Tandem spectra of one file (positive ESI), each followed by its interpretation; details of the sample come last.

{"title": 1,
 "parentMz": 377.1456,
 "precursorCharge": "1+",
 "peaks": [[84.045, 2], [84.081, 2], [86.096, 3], [110.071, 4, "C5H8N3+"], [120.080, 6, "C8H10N+"], [129.101, 3], [132.081, 2], [136.074, 2], [159.090, 5], [170.061, 3], [172.087, 22, "C10H10N3+"], [173.090, 2], [198.066, 7, "C11H8N3O+ (C6H13NO5 lost)"], [200.080, 5], [216.077, 10], [217.081, 3], [243.087, 100, "C12H11N4O2+ (*n1c2nc(=O)[nH]c(=O)c-2nc2cc(C)c(C)cc21)"], [244.090, 14], [359.136, 5, "C17H19N4O5+ (H2O lost)"], [377.145, 34, "C17H21N4O6+ precursor"]]}
Call: Best structure, with high confidence: Riboflavin, Cc1cc2nc3c(=O)[nH]c(=O)nc-3n(CC(O)C(O)C(O)CO)c2cc1C (C17H20N4O6, [M+H]+). Likely class: Pteridines and derivatives. Observed at 224 s.
Ranked candidates for C17H20N4O6 [M+H]+: 0.92 Riboflavin, Cc1cc2nc3c(=O)[nH]c(=O)nc-3n(CC(O)C(O)C(O)CO)c2cc1C; 0.08 something else

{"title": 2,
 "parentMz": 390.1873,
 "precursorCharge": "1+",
 "peaks": [[84.044, 25, "C4H6NO+"], [84.081, 5, "C5H10N+"], [86.060, 3], [86.097, 36, "C5H12N+"], [101.071, 6, "C4H9N2O+"], [102.055, 5, "C4H8NO2+"], [110.071, 13, "C5H8N3+"], [120.078, 5], [129.103, 8], [130.049, 14, "C5H8NO3+"], [132.102, 41, "C6H14NO2+"], [142.050, 9, "C6H8NO3+"], [142.124, 8], [143.118, 10, "C7H15N2O+"], [156.077, 6, "C6H10N3O2+"], [159.092, 6, "C10H11N2+"], [168.066, 12, "C8H10NO3+"], [169.132, 3], [170.120, 5], [173.129, 9, "C8H17N2O2+"], [175.108, 12, "C7H15N2O3+"], [185.164, 6, "C10H21N2O+"], [187.144, 100, "C9H19N2O2+"], [188.144, 12], [195.077, 4], [197.128, 5, "C10H17N2O2+ (C6H11NO6 lost)"], [198.113, 32, "C10H16NO3+ (C6H12N2O5 lost)"], [215.139, 18, "C10H19N2O3+ (C6H9NO5 lost)"], [218.124, 3], [241.082, 7, "C10H13N2O5+ (C6H15NO3 lost)"], [242.073, 5], [243.135, 4], [244.116, 15], [244.156, 3], [261.144, 14, "C11H21N2O5+ (C5H7NO3 lost)"], [266.126, 3]]}
Call: C16H28N3O8+; most likely C16H27N3O8 as [M+H]+. No structure assigned. Likely class: Carboxylic acids and derivatives. Observed at 202 s.
Ranked candidates for C16H27N3O8 [M+H]+: 0.14 CC(C)CC(NC(=O)CCC(NC(=O)CCC(N)C(=O)O)C(=O)O)C(=O)O (in silico); 0.09 CC(C)CC(NC(=O)CCC(N)C(=O)O)C(=O)NC(CCC(=O)O)C(=O)O; 0.03 CCC(C)C(NC(=O)CCC(NC(=O)CCC(N)C(=O)O)C(=O)O)C(=O)O (in silico); 0.74 something else

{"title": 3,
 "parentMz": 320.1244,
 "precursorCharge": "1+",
 "peaks": [[84.045, 9, "C4H6NO+"], [84.081, 26, "C5H10N+"], [86.097, 27, "C5H12N+"], [110.071, 30, "C5H8N3+"], [112.089, 7], [114.092, 11, "C6H12NO+"], [118.065, 9, "C8H8N+"], [120.080, 14, "C8H10N+"], [129.103, 49], [130.065, 34, "C9H8N+ (C6H10N2O5 lost)"], [132.083, 17], [136.075, 28, "C8H10NO+ (C7H8N2O4 lost)"], [141.102, 10, "C7H13N2O+ (C8H5NO4 lost)"], [143.044, 9], [143.117, 17], [144.080, 20, "C10H10N+ (C5H8N2O5 lost)"], [146.059, 67, "C9H8NO+ (C6H10N2O4 lost)"], [147.111, 11], [156.076, 9, "C6H10N3O2+ (C9H8O3 lost)"], [158.084, 15, "C10H10N2+•"], [159.091, 32, "C10H11N2+ (C5H7NO5 lost)"], [159.113, 49], [169.075, 11], [170.059, 16, "C11H8NO+ (C4H10N2O4 lost)"], [183.114, 8], [188.070, 100, "C11H10NO2+ (C4H8N2O3 lost)"], [189.074, 17], [197.164, 11], [199.106, 7], [200.141, 12], [205.097, 9, "C11H13N2O2+ (C4H5NO3 lost)"], [226.155, 9], [239.078, 9], [243.078, 7], [270.176, 9], [274.125, 8]]}
Call: C15H18N3O5+; most likely C15H17N3O5 as [M+H]+. No structure assigned. Likely class: Carboxylic acids and derivatives. Observed at 210 s.
Ranked candidates for C15H17N3O5 [M+H]+: 0.10 aspartyltryptophan, NC(CC(=O)O)C(=O)NC(Cc1c[nH]c2ccccc12)C(=O)O; 0.90 something else

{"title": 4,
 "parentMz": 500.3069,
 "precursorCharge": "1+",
 "peaks": [[84.044, 5, "C4H6NO+"], [84.081, 5, "C5H10N+"], [86.097, 19, "C5H12N+"], [102.055, 6, "C4H8NO2+"], [110.072, 10, "C5H8N3+"], [113.071, 4], [120.080, 11, "C8H10N+"], [127.086, 4], [129.103, 17, "C6H13N2O+"], [130.065, 6, "C9H8N+"], [130.087, 4], [136.076, 15, "C8H10NO+"], [143.117, 4], [147.113, 4, "C6H15N2O2+"], [155.081, 6, "C7H11N2O2+"], [157.134, 39, "C8H17N2O+"], [159.093, 13], [169.133, 5, "C9H17N2O+"], [171.113, 6, "C8H15N2O2+"], [173.130, 4], [185.128, 18, "C9H17N2O2+"], [185.164, 4], [187.109, 14], [187.145, 10, "C9H19N2O2+"], [195.114, 4], [197.127, 9, "C10H17N2O2+"], [201.124, 6, "C9H17N2O3+"], [213.122, 6, "C10H17N2O3+"], [215.103, 5, "C9H15N2O4+"], [215.139, 100, "C10H19N2O3+"], [216.141, 16], [217.117, 7], [249.102, 4, "C16H13N2O+"], [256.144, 8, "C15H18N3O+"], [314.169, 10, "C14H24N3O5+ (C9H18N2O2 lost)"], [316.190, 6]]}
Call: C23H42N5O7+; most likely C23H41N5O7 as [M+H]+. No structure assigned. Likely class: Polypeptides. Observed at 221 s.
Ranked candidates for C23H41N5O7 [M+H]+: 0.05 CCC(C)C(NC(=O)C(C)N)C(=O)NC(C(=O)N1CCCC1C(=O)NC(C(=O)O)C(C)C)C(C)O (in silico); 0.05 CC(C)CC(NC(=O)C(C)N)C(=O)NC(C(=O)N1CCCC1C(=O)NC(C(=O)O)C(C)C)C(C)O (in silico); 0.04 CCC(C)C(N)C(=O)NC(C)C(=O)NC(C(=O)N1CCCC1C(=O)NC(C(=O)O)C(C)C)C(C)O (in silico); 0.86 something else

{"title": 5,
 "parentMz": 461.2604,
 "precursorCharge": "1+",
 "peaks": [[84.044, 11, "C4H6NO+"], [84.081, 9, "C5H10N+"], [86.097, 32, "C5H12N+"], [101.071, 7, "C4H9N2O+"], [102.055, 19, "C4H8NO2+"], [110.071, 10, "C5H8N3+"], [120.082, 12], [128.106, 24, "C7H14NO+"], [129.103, 14], [130.051, 7], [132.102, 35, "C6H14NO2+"], [136.076, 15, "C8H10NO+"], [140.069, 14], [155.119, 9], [167.082, 8, "C8H11N2O2+"], [168.066, 10, "C8H10NO3+"], [173.128, 45, "C8H17N2O2+"], [183.112, 68, "C9H15N2O2+"], [185.092, 19, "C8H13N2O3+"], [185.164, 9, "C10H21N2O+"], [187.144, 12, "C9H19N2O2+"], [197.128, 62, "C10H17N2O2+"], [198.133, 8], [201.123, 28, "C9H17N2O3+"], [203.102, 87, "C8H15N2O4+"], [204.108, 11], [213.087, 21, "C9H13N2O4+"], [215.140, 16], [225.123, 11, "C11H17N2O3+"], [231.095, 57], [232.100, 7], [241.081, 8, "C10H13N2O5+"], [243.134, 100, "C11H19N2O4+"], [244.136, 20], [312.156, 20, "C14H22N3O5+ (C6H15NO3 lost)"], [362.191, 15, "C15H28N3O7+ (C5H9NO lost)"]]}
Call: C20H37N4O8+; most likely C20H36N4O8 as [M+H]+. No structure assigned. Observed at 213 s.
Ranked candidates for C20H36N4O8 [M+H]+: 0.09 CC(C)CC(NC(=O)C(CCC(=O)O)NC(=O)C(NC(=O)C(N)C(C)C)C(C)O)C(=O)O (in silico); 0.06 CCC(C)C(NC(=O)C(CCC(=O)O)NC(=O)C(NC(=O)C(N)C(C)C)C(C)O)C(=O)O (in silico); 0.85 something else

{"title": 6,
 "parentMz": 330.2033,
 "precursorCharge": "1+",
 "peaks": [[84.080, 4], [86.096, 16, "C5H12N+"], [93.069, 4], [101.071, 11, "C4H9N2O+"], [102.054, 7, "C4H8NO2+"], [110.071, 24, "C5H8N3+"], [111.076, 3], [116.071, 33, "C5H10NO2+"], [120.081, 8, "C8H10N+"], [121.064, 9, "C8H9O+"], [124.113, 4], [126.021, 9], [126.127, 4], [129.102, 9, "C6H13N2O+"], [135.080, 33, "C9H11O+ (C6H17N3O4 lost)"], [137.096, 4], [140.088, 3], [141.102, 3], [142.122, 19, "C8H16NO+ (C7H12N2O4 lost)"], [143.119, 11, "C7H15N2O+ (C8H13NO4 lost)"], [156.076, 5, "C6H10N3O2+ (C9H18O3 lost)"], [161.097, 6, "C11H13O+ (C4H15N3O4 lost)"], [162.102, 4, "C9H12N3+ (C6H16O5 lost)"], [163.075, 8, "C10H11O2+ (C5H17N3O3 lost)"], [187.144, 100, "C9H19N2O2+ (C6H9NO3 lost)"], [188.071, 4], [188.149, 6], [207.126, 3], [215.142, 3], [223.155, 3], [235.120, 4], [239.111, 3], [249.144, 3], [254.125, 4], [269.160, 3], [288.092, 3]]}
Call: C15H28N3O5+; most likely C15H27N3O5 as [M+H]+. No structure assigned. Likely class: Carboxylic acids and derivatives. Observed at 205 s.
Ranked candidates for C15H27N3O5 [M+H]+: 0.11 Thr-Ile-Pro, CCC(C)C(NC(=O)C(N)C(C)O)C(=O)N1CCCC1C(=O)O; 0.05 Thr-Leu-Pro, CC(C)CC(NC(=O)C(N)C(C)O)C(=O)N1CCCC1C(=O)O; 0.84 something else

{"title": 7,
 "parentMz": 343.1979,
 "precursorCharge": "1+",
 "peaks": [[84.082, 6], [86.097, 65, "C5H12N+"], [87.056, 6, "C3H7N2O+"], [93.045, 6, "C5H5N2+"], [98.023, 12, "C4H4NO2+"], [102.054, 5], [110.071, 46, "C5H8N3+"], [111.074, 5], [115.051, 8, "C4H7N2O2+"], [116.070, 39, "C5H10NO2+"], [119.049, 11, "C8H7O+"], [120.081, 17, "C8H10N+"], [126.057, 5], [129.104, 7], [130.064, 5], [136.077, 30], [138.091, 20, "C8H12NO+"], [141.102, 35, "C7H13N2O+"], [142.102, 9], [143.117, 7], [155.118, 74, "C8H15N2O+ (C7H12N2O4 lost)"], [156.076, 25, "C6H10N3O2+ (C9H17NO3 lost)"], [156.121, 5], [159.112, 6, "C7H15N2O2+ (C8H12N2O3 lost)"], [164.074, 4], [166.063, 5], [166.085, 7, "C9H12NO2+ (C6H15N3O3 lost)"], [174.091, 4, "C11H12NO+ (C4H15N3O4 lost)"], [183.113, 44, "C9H15N2O2+ (C6H12N2O3 lost)"], [192.104, 4], [200.140, 100, "C9H18N3O2+ (C6H9NO3 lost)"], [201.143, 11], [215.138, 4, "C10H19N2O3+ (C5H8N2O2 lost)"], [235.118, 9], [244.124, 5], [303.151, 4]]}
Call: C15H27N4O5+; most likely C15H26N4O5 as [M+H]+. No structure assigned. Likely class: Carboxylic acids and derivatives. Observed at 204 s.
Ranked candidates for C15H26N4O5 [M+H]+: 0.15 Asn-Ile-Pro, CCC(C)C(NC(=O)C(N)CC(N)=O)C(=O)N1CCCC1C(=O)O; 0.03 Asn-Leu-Pro, CC(C)CC(NC(=O)C(N)CC(N)=O)C(=O)N1CCCC1C(=O)O; 0.82 something else

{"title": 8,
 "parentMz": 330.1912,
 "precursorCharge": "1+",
 "peaks": [[81.070, 7, "C6H9+"], [84.044, 8, "C4H6NO+"], [85.028, 100, "C4H5O2+"], [86.097, 7, "C5H12N+"], [91.055, 15, "C7H7+"], [95.049, 6, "C6H7O+"], [95.085, 34, "C7H11+"], [105.070, 17, "C8H9+"], [110.071, 28], [118.064, 6], [119.049, 14, "C8H7O+"], [120.079, 14], [123.080, 86, "C8H11O+"], [124.084, 6], [129.102, 6], [130.050, 6, "C5H8NO3+"], [132.079, 5], [133.065, 6, "C9H9O+ (C7H19NO5 lost)"], [135.079, 6, "C9H11O+ (C7H17NO5 lost)"], [136.075, 67, "C8H10NO+ (C8H18O5 lost)"], [137.079, 7], [141.091, 13, "C8H13O2+ (C8H15NO4 lost)"], [144.081, 10, "C10H10N+ (C6H18O6 lost)"], [144.102, 20, "C7H14NO2+ (C9H14O4 lost)"], [146.060, 25, "C9H8NO+ (C7H20O5 lost)"], [151.075, 59, "C9H11O2+ (C7H17NO4 lost)"], [152.078, 6], [169.085, 22], [170.059, 6, "C11H8NO+ (C5H20O5 lost)"], [188.071, 28], [207.126, 8], [215.139, 6], [225.105, 8], [269.161, 6], [271.116, 12, "C13H19O6+ (C3H9N lost)"], [330.189, 28, "C16H28NO6+ precursor"]]}
Call: Lipid: CAR 9:2;O2 (C16H27NO6, [M+H]+). Observed at 220 s.

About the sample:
Organism: Kyphosus
Acquired on: maXis
Preparation in this study: Digesta homogenized in 50% MeOH/H2O (1:20 w/v), extracted at 4 C, dried, reconstituted with sulfadimethoxine internal standard. Kinetex polar C18 column, water/acetonitrile with 0.1% formic acid, Bruker maXis HD qToF, ESI positive, DDA.
Gut section: midgut
Material: gut digesta
Method: polar C18, ESI positive, DDA, maXis HD
Extract: 50% MeOH/H2O
Dataset: Fishgut Samples from Kona June 2019
Tags: fish, gut, GI tract, pyloric caecum, stomach
Accession: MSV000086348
